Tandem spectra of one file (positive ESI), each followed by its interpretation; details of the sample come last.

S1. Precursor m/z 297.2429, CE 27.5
57.071 | 56 (C4H9+)
67.055 | 46 (C5H7+)
69.071 | 45 (C5H9+)
71.086 | 67 (C5H11+)
81.071 | 100 (C6H9+)
83.086 | 36 (C6H11+)
95.086 | 90 (C7H11+)
107.086 | 50 (C8H11+ (loss of C10H22O3))
109.102 | 47 (C8H13+ (loss of C10H20O3))
121.102 | 69
123.117 | 37
135.117 | 44
232.928 | 71
250.939 | 60
261.222 | 32 (C18H29O+ (loss of 2 H2O))
274.975 | 37
279.233 | 53 (C18H31O2+ (loss of H2O))
292.986 | 39
-> The ion is C18H33O3+. (p = 1.00). Elutes at 33.8 min.

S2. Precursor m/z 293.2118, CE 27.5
81.071 | 19 (C6H9+)
90.977 | 17
93.071 | 14 (C7H9+)
95.050 | 10 (C6H7O+ (loss of C12H22O2))
95.086 | 15 (C7H11+ (loss of C11H18O3))
96.965 | 11
101.060 | 100 (C5H9O2+ (loss of C13H20O))
107.086 | 10 (C8H11+ (loss of C10H18O3))
109.102 | 11 (C8H13+ (loss of C10H16O3))
113.060 | 10 (C6H9O2+ (loss of C12H20O))
121.102 | 15
123.081 | 15 (C8H11O+ (loss of C10H18O2))
135.081 | 13 (C9H11O+ (loss of C9H18O2))
137.060 | 12 (C8H9O2+ (loss of C10H20O))
193.159 | 18 (C13H21O+ (loss of C5H8O2))
257.191 | 11 (C18H25O+ (loss of 2 H2O))
275.201 | 31 (C18H27O2+ (loss of H2O))
293.212 | 61 (C18H29O3+ (precursor))
-> The ion is C18H29O3+. (p = 1.00). Elutes at 33.9 min.

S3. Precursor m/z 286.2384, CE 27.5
57.071 | 24 (C4H9+)
71.086 | 23 (C5H11+)
81.071 | 22 (C6H9+)
93.071 | 15 (C7H9+ (loss of C9H23NO3))
95.086 | 28 (C7H11+ (loss of C9H21NO3))
96.963 | 27
109.102 | 17 (C8H13+ (loss of C8H19NO3))
121.102 | 14
123.117 | 14
135.081 | 13 (C9H11O+ (loss of C7H21NO2))
141.128 | 25 (C9H17O+ (loss of C7H15NO2))
155.143 | 18 (C10H19O+ (loss of C6H13NO2))
215.180 | 22 (C16H23+ (loss of H9NO3))
223.206 | 16 (C15H27O+ (loss of CH5NO2))
226.181 | 14 (C13H24NO2+ (loss of C3H8O))
233.191 | 24 (C16H25O+ (loss of 2 H2O + NH3))
251.201 | 100 (C16H27O2+ (loss of H2O + NH3))
269.211 | 19
-> C16H32NO3+; most likely C16H28O3 as [M+NH4]+. No structure assigned. (p = 0.94). Elutes at 33.9 min.

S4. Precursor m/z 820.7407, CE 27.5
69.071 | 42 (C5H9+)
71.086 | 31 (C5H11+)
81.071 | 59 (C6H9+)
83.086 | 46 (C6H11+)
85.102 | 22 (C6H13+)
95.086 | 65 (C7H11+)
96.964 | 20
97.102 | 35 (C7H13+)
109.102 | 43 (C8H13+)
121.102 | 32
123.117 | 27
135.117 | 30
521.457 | 100 (C33H61O4+)
523.471 | 25
547.473 | 72 (C35H63O4+)
549.489 | 70 (C35H65O4+)
575.505 | 35 (C37H67O4+)
577.519 | 21
-> Lipid: TG 48:2 (C51H94O6, [M+NH4]+). Only the total of carbons and double bonds is known. Elutes at 33.9 min.

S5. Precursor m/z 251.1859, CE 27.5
57.034 | 9 (C3H5O+ (loss of C9H22O4))
57.071 | 12 (C4H9+ (loss of C8H18O5))
59.050 | 100 (C3H7O+ (loss of C9H20O4))
81.071 | 11 (C6H9+ (loss of C6H18O5))
83.086 | 11 (C6H11+ (loss of C6H16O5))
89.060 | 29 (C4H9O2+ (loss of C8H18O3))
93.070 | 8 (C7H9+ (loss of C5H18O5))
95.086 | 16 (C7H11+ (loss of C5H16O5))
96.965 | 9
98.985 | 15
101.097 | 40 (C6H13O+ (loss of C6H14O4))
107.086 | 8 (C8H11+ (loss of C4H16O5))
109.102 | 10 (C8H13+ (loss of C4H14O5))
117.091 | 16 (C6H13O2+ (loss of C6H14O3))
121.102 | 11
133.086 | 7 (C6H13O3+ (loss of C6H14O2))
149.118 | 8
233.190 | 7
-> C12H27O5+; most likely C12H26O5 as [M+H]+. No structure assigned. (p = 0.98). Elutes at 33.9 min.

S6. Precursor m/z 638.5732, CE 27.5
57.071 | 7 (C4H9+)
67.055 | 10 (C5H7+)
69.071 | 15 (C5H9+)
81.071 | 16 (C6H9+)
83.086 | 16 (C6H11+)
89.060 | 7
95.086 | 14 (C7H11+)
96.962 | 9
96.966 | 11
97.102 | 17 (C7H13+)
109.102 | 13 (C8H13+)
121.102 | 17
133.086 | 8
135.117 | 12
149.133 | 7
265.253 | 15 (C18H33O+)
339.290 | 100 (C21H39O3+)
603.535 | 46
-> Head-group and chain ions give diacylglycerol: DG 18:1_18:1, C39H72O5, [M+NH4]+. Double-bond positions are not determined. Elutes at 33.9 min.

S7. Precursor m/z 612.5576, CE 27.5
57.071 | 24 (C4H9+)
67.055 | 23 (C5H7+)
69.071 | 25 (C5H9+)
71.086 | 34 (C5H11+)
81.071 | 35 (C6H9+)
83.086 | 35 (C6H11+)
85.102 | 26 (C6H13+)
89.060 | 29
95.086 | 47 (C7H11+)
96.965 | 33
97.102 | 26 (C7H13+)
109.102 | 36 (C8H13+)
121.101 | 21
123.117 | 17
149.133 | 17
313.274 | 100 (C19H37O3+)
339.290 | 94 (C21H39O3+)
577.520 | 90 (C37H69O4+ (loss of H2O + NH3))
-> DG 16:0_18:1, C37H70O5, [M+NH4]+; diacylglycerol by its class-specific fragments. Chain lengths come from the fragments; sn-positions and double-bond positions are open. Elutes at 33.9 min.

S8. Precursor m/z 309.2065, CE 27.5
57.071 | 17 (C4H9+)
59.050 | 100 (C3H7O+)
69.071 | 15 (C5H9+)
71.086 | 15 (C5H11+)
81.071 | 18 (C6H9+)
83.086 | 16 (C6H11+)
95.086 | 20 (C7H11+)
96.962 | 28
96.966 | 37
101.097 | 32 (C6H13O+)
109.102 | 17 (C8H13+)
117.091 | 14 (C6H13O2+ (loss of C12H16O2))
119.086 | 16 (C9H11+ (loss of C9H18O4))
123.081 | 15 (C8H11O+ (loss of C10H18O3))
245.191 | 13 (C17H25O+ (loss of CH2O2 + H2O))
273.185 | 34 (C18H25O2+ (loss of 2 H2O))
291.196 | 31
309.206 | 16 (C18H29O4+ (precursor))
-> The ion is C18H29O4+. (p = 0.95). Elutes at 33.9 min.

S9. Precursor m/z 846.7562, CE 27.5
67.055 | 28 (C5H7+)
69.071 | 29 (C5H9+)
71.086 | 22 (C5H11+)
81.071 | 61 (C6H9+)
83.086 | 39 (C6H11+)
95.086 | 55 (C7H11+)
96.963 | 27
97.102 | 40 (C7H13+)
109.102 | 41 (C8H13+)
121.102 | 31
123.117 | 18
135.117 | 28
237.222 | 25 (C16H29O+)
265.253 | 20 (C18H33O+)
547.473 | 100 (C35H63O4+)
549.489 | 54 (C35H65O4+)
573.490 | 30 (C37H65O4+)
575.504 | 96
-> Level 3: TG 50:3 | C53H96O6 | [M+NH4]+. Elutes at 33.9 min.

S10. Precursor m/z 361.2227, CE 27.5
129.019 | 100 (C5H5O4+)
157.013 | 7 (C6H5O5+)
185.081 | 42 (C9H13O4+ (loss of C9H20O3))
245.139 | 7
-> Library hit: Tributyl citrate; C18H32O7; [M+H]+; CCCCOC(=O)CC(O)(CC(=O)OCCCC)C(=O)OCCCC. No standard was run, so an isomer is possible. (Carboxylic acids and derivatives). Elutes at 33.9 min.

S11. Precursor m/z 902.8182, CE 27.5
67.055 | 12 (C5H7+)
69.071 | 14 (C5H9+)
71.086 | 5 (C5H11+)
81.071 | 19 (C6H9+)
83.086 | 17 (C6H11+)
95.086 | 28 (C7H11+)
97.102 | 19 (C7H13+)
107.086 | 5 (C8H11+)
109.102 | 17 (C8H13+)
111.117 | 8 (C8H15+)
121.102 | 16
123.117 | 8
135.117 | 16
149.133 | 8
247.242 | 7
265.253 | 19 (C18H33O+)
339.290 | 6 (C21H39O3+)
603.535 | 100 (C39H71O4+)
-> Lipid: TG 54:3 (C57H104O6, [M+NH4]+). Elutes at 33.9 min.

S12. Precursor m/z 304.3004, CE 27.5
58.066 | 7 (C3H8N+)
91.055 | 22 (C7H7+)
96.964 | 3
182.118 | 11
199.876 | 1
212.238 | 23 (C14H30N+ (loss of C7H8))
234.168 | 1
250.067 | 1
304.300 | 100 (C21H38N+ (precursor))
-> [M]+ of C21H38N: Benzododecinium, CCCCCCCCCCCC[N+](C)(C)Cc1ccccc1, or an isomer much like it. Likely class: Benzene and substituted derivatives. (p = 0.98). Elutes at 33.9 min.
Ranked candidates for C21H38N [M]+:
- Benzododecinium, CCCCCCCCCCCC[N+](C)(C)Cc1ccccc1 (0.98)
- something else (0.02)

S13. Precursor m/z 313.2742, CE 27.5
57.071 | 44 (C4H9+)
67.055 | 13 (C5H7+)
69.071 | 15 (C5H9+)
71.086 | 43 (C5H11+)
81.071 | 29 (C6H9+)
83.086 | 18 (C6H11+)
85.102 | 21 (C6H13+)
91.055 | 100 (C7H7+)
95.086 | 37 (C7H11+)
96.963 | 11
97.102 | 16 (C7H13+)
99.081 | 8 (C6H11O+)
109.102 | 22 (C8H13+)
121.102 | 11
123.117 | 9
149.024 | 27
209.081 | 7
313.274 | 61 (C19H37O3+ (precursor))
-> The ion is C19H37O3+. May be an in-source fragment. (p = 1.00). Elutes at 34.0 min.

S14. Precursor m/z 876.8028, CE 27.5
67.055 | 12 (C5H7+)
69.071 | 18 (C5H9+)
71.086 | 16 (C5H11+)
81.071 | 27 (C6H9+)
83.086 | 26 (C6H11+)
85.102 | 11 (C6H13+)
95.086 | 36 (C7H11+)
97.102 | 22 (C7H13+)
109.102 | 20 (C8H13+)
111.117 | 8 (C8H15+)
121.102 | 14
123.117 | 11
135.117 | 14
149.133 | 9
247.242 | 7 (C18H31+)
265.253 | 20 (C18H33O+)
577.520 | 100 (C37H69O4+)
603.536 | 50 (C39H71O4+)
-> Lipid: TG 52:2 (C55H102O6, [M+NH4]+). Only the total of carbons and double bonds is known. Elutes at 34.0 min.

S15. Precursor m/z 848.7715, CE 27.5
67.055 | 18 (C5H7+)
69.071 | 22 (C5H9+)
71.086 | 24 (C5H11+)
81.071 | 35 (C6H9+)
83.086 | 31 (C6H11+)
85.102 | 16 (C6H13+)
95.086 | 45 (C7H11+)
97.102 | 27 (C7H13+)
109.102 | 28 (C8H13+)
121.102 | 18
123.117 | 18
135.117 | 23
149.133 | 14
265.253 | 14 (C18H33O+)
549.489 | 100 (C35H65O4+)
575.504 | 66 (C37H67O4+)
577.520 | 50
603.535 | 22
-> Lipid: TG 50:2 (C53H98O6, [M+NH4]+). Elutes at 34.0 min.

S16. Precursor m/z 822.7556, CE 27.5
57.071 | 39 (C4H9+)
67.055 | 22 (C5H7+)
69.071 | 23 (C5H9+)
71.086 | 44 (C5H11+)
81.071 | 48 (C6H9+)
83.086 | 34 (C6H11+)
85.102 | 28 (C6H13+)
95.086 | 52 (C7H11+)
97.102 | 23 (C7H13+)
109.102 | 44 (C8H13+)
111.117 | 15 (C8H15+)
121.102 | 15
123.117 | 20
265.253 | 15 (C18H33O+)
523.473 | 68
549.489 | 100 (C35H65O4+)
551.504 | 19
577.520 | 65 (C37H69O4+)
-> Lipid: TG 48:1 (C51H96O6, [M+NH4]+). Only the total of carbons and double bonds is known. Elutes at 34.0 min.

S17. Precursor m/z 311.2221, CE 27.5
57.071 | 41 (C4H9+)
67.055 | 38 (C5H7+)
69.071 | 42 (C5H9+)
71.086 | 38 (C5H11+)
81.071 | 64 (C6H9+)
83.086 | 27 (C6H11+)
91.055 | 33 (C7H7+)
93.071 | 33 (C7H9+)
95.086 | 75 (C7H11+)
96.962 | 31
96.966 | 28
121.102 | 27
123.117 | 31
141.128 | 31 (C9H17O+ (loss of C9H14O3))
164.921 | 47
193.159 | 44 (C13H21O+ (loss of C5H10O3))
275.201 | 100 (C18H27O2+ (loss of 2 H2O))
293.211 | 42
-> The ion is C18H31O4+. (p = 1.00). Elutes at 34.0 min.

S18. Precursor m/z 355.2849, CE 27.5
57.071 | 100 (C4H9+)
67.055 | 37 (C5H7+)
69.071 | 49 (C5H9+)
71.086 | 59 (C5H11+)
81.071 | 80 (C6H9+)
83.086 | 57 (C6H11+)
85.102 | 32 (C6H13+)
90.977 | 24
95.086 | 87 (C7H11+)
96.963 | 39
96.966 | 30
97.102 | 45 (C7H13+)
103.076 | 24 (C5H11O2+)
109.102 | 70 (C8H13+)
123.117 | 29
127.112 | 26 (C8H15O+)
155.143 | 23 (C10H19O+)
355.284 | 29 (C21H39O4+ (precursor))
-> The ion is C21H39O4+. May be an in-source fragment. (p = 1.00). Elutes at 34.0 min.

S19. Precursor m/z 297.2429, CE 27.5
57.071 | 71 (C4H9+)
67.055 | 52 (C5H7+)
69.071 | 34 (C5H9+)
71.086 | 71 (C5H11+)
81.071 | 100 (C6H9+)
83.086 | 46 (C6H11+)
95.086 | 93 (C7H11+)
107.086 | 34 (C8H11+ (loss of C10H22O3))
109.102 | 66 (C8H13+ (loss of C10H20O3))
121.102 | 79
123.117 | 40
135.117 | 67
232.928 | 55
250.939 | 49
261.222 | 38 (C18H29O+ (loss of 2 H2O))
274.975 | 33
279.232 | 78 (C18H31O2+ (loss of H2O))
292.986 | 35
-> The ion is C18H33O3+. (p = 1.00). Elutes at 34.0 min.

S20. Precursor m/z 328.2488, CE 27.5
57.071 | 76 (C4H9+)
71.086 | 32 (C5H11+)
81.071 | 55 (C6H9+)
89.060 | 33
95.086 | 61 (C7H11+)
96.963 | 28
98.985 | 73
109.102 | 45 (C8H13+)
123.081 | 28 (C8H11O+)
133.086 | 27
135.081 | 29 (C9H11O+ (loss of C9H23NO3))
137.060 | 28 (C8H9O2+ (loss of C10H25NO2))
139.076 | 42 (C8H11O2+ (loss of C10H23NO2))
157.086 | 37 (C8H13O3+ (loss of C10H21NO))
193.159 | 66 (C13H21O+ (loss of C5H13NO3))
247.206 | 38
275.201 | 71 (C18H27O2+ (loss of 2 H2O + NH3))
293.212 | 100 (C18H29O3+ (loss of H2O + NH3))
-> C18H34NO4+; most likely C18H30O4 as [M+NH4]+. No structure assigned. (p = 0.97). Elutes at 34.0 min.

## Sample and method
Sample origin: Homo sapiens
Acquired on: Thermo Q Exactive Orbitrap
Extract: hexane phase (neutral lipids)
Material: adipose tissue
Clinical group: healthy
This injection: chromatography: Reversed phase; Thermo Accucore C18 (150 x 2.1mm,2.6um); extraction phase: HEX; sample source: Gluteal WAT
Project: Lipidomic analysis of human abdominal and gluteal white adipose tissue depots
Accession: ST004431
